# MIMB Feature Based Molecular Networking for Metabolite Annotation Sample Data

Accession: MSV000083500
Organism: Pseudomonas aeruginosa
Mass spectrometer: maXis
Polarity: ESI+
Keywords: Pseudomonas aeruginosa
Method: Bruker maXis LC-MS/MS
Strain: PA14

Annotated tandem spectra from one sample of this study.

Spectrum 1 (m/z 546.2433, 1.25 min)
> 50 %: 332.1456 [C13H22N3O7+] | 15–50 %: 235.0936 [C8H15N2O6+]; 215.1403; 187.1088; 185.0927 [C8H13N2O3+]; 157.0964 [C7H13N2O2+]; 70.0661 [C4H8N+] | 4–15 %: 333.1525; 284.1031 [C15H14N3O3+]; 230.1137 [C9H16N3O4+]; 216.1458; 188.1109; 167.0805; 158.1018
Interpretation: C22H36N5O11+; most likely C22H35N5O11 as [M+H]+. No structure assigned. Class: Polypeptides. Confidence 0.94.
Candidates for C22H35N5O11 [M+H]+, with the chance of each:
- CC(C)C(NC(=O)C(N)CC(=O)O)C(=O)N1CCCC1C(=O)NC(CO)C(=O)NC(CCC(=O)O)C(=O)O (in silico) (0.22)
- other (0.78)

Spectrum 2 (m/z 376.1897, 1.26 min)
> 50 %: 312.1933 [C15H26N3O4+ (CH4OS lost)]; 239.1389 [C12H19N2O3+ (C4H11NO2S lost)]; 229.1536 [C11H21N2O3+ (C5H9NO2S lost)]; 153.1037; 125.0716 [C6H9N2O+]; 70.0675 | 15–50 %: 313.1910; 294.1811 [C15H24N3O3+ (CH6O2S lost)]; 245.0951 [C10H17N2O3S+ (C6H13NO2 lost)]; 241.1556 [C12H21N2O3+ (C4H9NO2S lost)]; 199.1058; 193.1351; 181.0979 [C9H13N2O2+ (C7H17NO3S lost)]; 153.0687 [C4H13N2O2S+]
Interpretation: C16H30N3O5S+; most likely C16H29N3O5S as [M+H]+. No structure assigned. Confidence 0.93.

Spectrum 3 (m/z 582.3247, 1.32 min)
> 50 %: 582.3240 [precursor]; 129.1025 [C6H13N2O+] | 15–50 %: 215.1398 [C10H19N2O3+] | 4–15 %: 483.2592; 465.2476; 369.1900 [C19H29O7+]; 368.1949; 351.1696; 343.2313 [C11H31N6O6+]; 241.1376; 240.1395; 240.0967; 167.0841; 84.0800 [C5H10N+]
Interpretation: C26H44N7O8+; most likely C26H43N7O8 as [M+H]+. No structure assigned. Class: Polypeptides. Confidence 0.92.

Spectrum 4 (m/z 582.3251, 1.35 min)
> 50 %: 129.1024 [C6H13N2O+] | 15–50 %: 582.3239 [precursor]; 215.1387 [C10H19N2O3+]; 84.0817 [C5H10N+] | 4–15 %: 465.2499; 368.1995; 351.1740; 343.2321 [C14H29N7O3+•]; 285.1222; 240.1352 [C11H18N3O3+]; 216.1391 [C14H18NO+]; 129.0640; 101.1075 [C5H13N2+]; 70.0669
Interpretation: C26H44N7O8+; most likely C26H43N7O8 as [M+H]+. No structure assigned. Class: Polypeptides. Confidence 0.93.
Candidates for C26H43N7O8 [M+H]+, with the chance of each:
- CC(C)C(NC(=O)C1CCCN1C(=O)C(CCCCN)NC(=O)C(CCC(N)=O)NC(=O)C1CCC(=O)N1)C(=O)O (in silico) (0.17)
- other (0.83)

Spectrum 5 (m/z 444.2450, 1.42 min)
> 50 %: 244.1289 [C10H18N3O4+]; 230.1132 [C9H16N3O4+] | 15–50 %: 173.1288 [C8H17N2O2+]; 147.0769 [C5H11N2O3+]; 70.0663 | 4–15 %: 245.1333; 231.1172; 227.1019 [C10H15N2O4+]; 213.0870 [C9H13N2O4+]; 185.1642 [C10H21N2O+]; 148.0795; 133.0604 [C4H9N2O3+]; 130.0502 [C5H8NO3+]; 86.0977
Interpretation: C19H34N5O7+; most likely C19H33N5O7 as [M+H]+. No structure assigned. Confidence 0.93.
Candidates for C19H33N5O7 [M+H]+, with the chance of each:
- CCC(C)C(NC(=O)C(N)CO)C(=O)N1CCCC1C(=O)NC(CCC(N)=O)C(=O)O (in silico) (0.09)
- CC(C)CC(NC(=O)C(N)CO)C(=O)N1CCCC1C(=O)NC(CCC(N)=O)C(=O)O (in silico) (0.06)
- other (0.85)

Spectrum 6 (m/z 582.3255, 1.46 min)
> 50 %: 582.3251 [precursor]; 129.1024 [C6H13N2O+] | 15–50 %: 215.1385 [C10H19N2O3+] | 4–15 %: 465.2510; 368.1924 [C16H26N5O5+]; 351.1671 [C16H23N4O5+]; 343.2349 [C16H31N4O4+]; 240.1348 [C11H18N3O3+]; 240.0990; 216.1418; 139.0889; 130.1056; 129.0649; 70.0646 [C4H8N+]
Interpretation: C26H44N7O8+; most likely C26H43N7O8 as [M+H]+. No structure assigned. Class: Polypeptides. Confidence 0.96.

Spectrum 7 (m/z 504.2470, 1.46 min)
> 50 %: 244.1294 [C10H18N3O4+] | 15–50 %: 245.1335; 233.1297; 227.1039; 147.0756 [C5H11N2O3+] | 4–15 %: 407.1950; 331.1631; 264.1319; 261.1260; 243.1282; 187.1077 [C8H15N2O3+]; 136.0760 [C8H10NO+]; 130.0497 [C5H8NO3+]; 70.0669
Interpretation: C24H34N5O7+; most likely C24H33N5O7 as [M+H]+. No structure assigned. Class: Polypeptides. Confidence 0.94.
Candidates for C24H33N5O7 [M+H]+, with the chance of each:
- NC(=O)CCC(NC(=O)C1CCCN1C(=O)C(Cc1ccc(O)cc1)NC(=O)C1CCCN1)C(=O)O (in silico) (0.22)
- other (0.78)

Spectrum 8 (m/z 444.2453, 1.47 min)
> 50 %: 244.1288 [C10H18N3O4+]; 147.0762 [C5H11N2O3+] | 15–50 %: 245.1321; 230.1143 [C9H16N3O4+]; 173.1280 [C8H17N2O2+]; 130.0497 [C5H8NO3+] | 4–15 %: 227.1023 [C10H15N2O4+]; 148.0799; 86.0975; 70.0664 | ≤ 4 %: 197.1267; 174.1328; 116.0699; 87.0553
Interpretation: C19H34N5O7+; most likely C19H33N5O7 as [M+H]+. No structure assigned. Confidence 0.99.
Candidates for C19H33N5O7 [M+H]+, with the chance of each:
- CCC(C)C(NC(=O)C(N)CO)C(=O)N1CCCC1C(=O)NC(CCC(N)=O)C(=O)O (in silico) (0.13)
- CC(C)CC(NC(=O)C(N)CO)C(=O)N1CCCC1C(=O)NC(CCC(N)=O)C(=O)O (in silico) (0.06)
- other (0.81)

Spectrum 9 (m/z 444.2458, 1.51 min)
> 50 %: 244.1289 [C10H18N3O4+]; 147.0762 [C5H11N2O3+] | 15–50 %: 227.1013 [C8H13N5O3+•]; 173.1281 [C8H17N2O2+] | 4–15 %: 245.1314; 230.1127 [C9H16N3O4+]; 213.0864 [C9H13N2O4+]; 130.0501 [C5H8NO3+]; 86.0968 [C5H12N+]; 70.0671 | ≤ 4 %: 246.1319; 213.1239; 198.1252; 169.1336
Interpretation: C19H34N5O7+; most likely C19H33N5O7 as [M+H]+. No structure assigned. Confidence 0.97.
Candidates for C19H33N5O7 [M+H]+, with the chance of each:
- CCC(C)C(NC(=O)C(N)CO)C(=O)N1CCCC1C(=O)NC(CCC(N)=O)C(=O)O (in silico) (0.13)
- CC(C)CC(NC(=O)C(N)CO)C(=O)N1CCCC1C(=O)NC(CCC(N)=O)C(=O)O (in silico) (0.06)
- other (0.81)

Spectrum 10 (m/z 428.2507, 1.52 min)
> 50 %: 244.1295 [C10H18N3O4+ (C9H16N2O2 lost)]; 147.0763 [C5H11N2O3+] | 15–50 %: 245.1324; 227.1026 [C10H15N2O4+]; 157.1339 [C8H17N2O+]; 130.0504 [C5H8NO3+]; 86.0977; 70.0674 | 4–15 %: 229.1204; 217.1161; 183.1486 [C10H19N2O+]; 158.1358; 148.0773; 84.0441 [C4H6NO+]
Interpretation: C19H34N5O6+; most likely C19H33N5O6 as [M+H]+. No structure assigned. Class: Polypeptides. Confidence 0.95.
Candidates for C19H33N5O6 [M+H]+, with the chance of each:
- CCC(C)C(NC(=O)C(C)N)C(=O)N1CCCC1C(=O)NC(CCC(N)=O)C(=O)O (in silico) (0.08)
- CC(C)CC(NC(=O)C(C)N)C(=O)N1CCCC1C(=O)NC(CCC(N)=O)C(=O)O (in silico) (0.05)
- other (0.87)

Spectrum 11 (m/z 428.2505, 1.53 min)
> 50 %: 244.1289 [C10H18N3O4+ (C9H16N2O2 lost)]; 147.0772 [C5H11N2O3+] | 15–50 %: 157.1330 [C8H17N2O+]; 130.0517 [C8H6N2+•]; 86.0972 [C5H12N+]; 70.0659 [C4H8N+] | 4–15 %: 245.1325; 227.1028 [C10H15N2O4+]; 148.0804; 84.0451 [C4H6NO+] | ≤ 4 %: 201.0846; 198.1263; 101.0715
Interpretation: C19H34N5O6+; most likely C19H33N5O6 as [M+H]+. No structure assigned. Class: Polypeptides. Confidence 0.96.
Candidates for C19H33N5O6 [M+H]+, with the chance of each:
- CCC(C)C(NC(=O)C(C)N)C(=O)N1CCCC1C(=O)NC(CCC(N)=O)C(=O)O (in silico) (0.10)
- CC(C)CC(NC(=O)C(C)N)C(=O)N1CCCC1C(=O)NC(CCC(N)=O)C(=O)O (in silico) (0.07)
- other (0.83)

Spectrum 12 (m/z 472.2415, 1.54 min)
> 50 %: 454.2307 [C20H32N5O7+ (H2O lost)]; 229.1196; 209.0931 [C10H13N2O3+]; 208.1078 [C10H14N3O2+]; 183.1100; 181.0970 [C9H13N2O2+]; 180.1117; 102.0563 | 15–50 %: 455.2333; 355.1631; 338.1360; 211.1080 [C10H15N2O3+]; 83.0622; 70.0662
Interpretation: C20H34N5O8+; most likely C20H33N5O8 as [M+H]+. No structure assigned. Confidence 0.96.
Candidates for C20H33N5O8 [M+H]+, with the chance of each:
- CC(C)C(NC(=O)C(CCC(=O)O)NC(=O)C1CCCN1C(=O)C(N)CCC(N)=O)C(=O)O (in silico) (0.12)
- other (0.88)
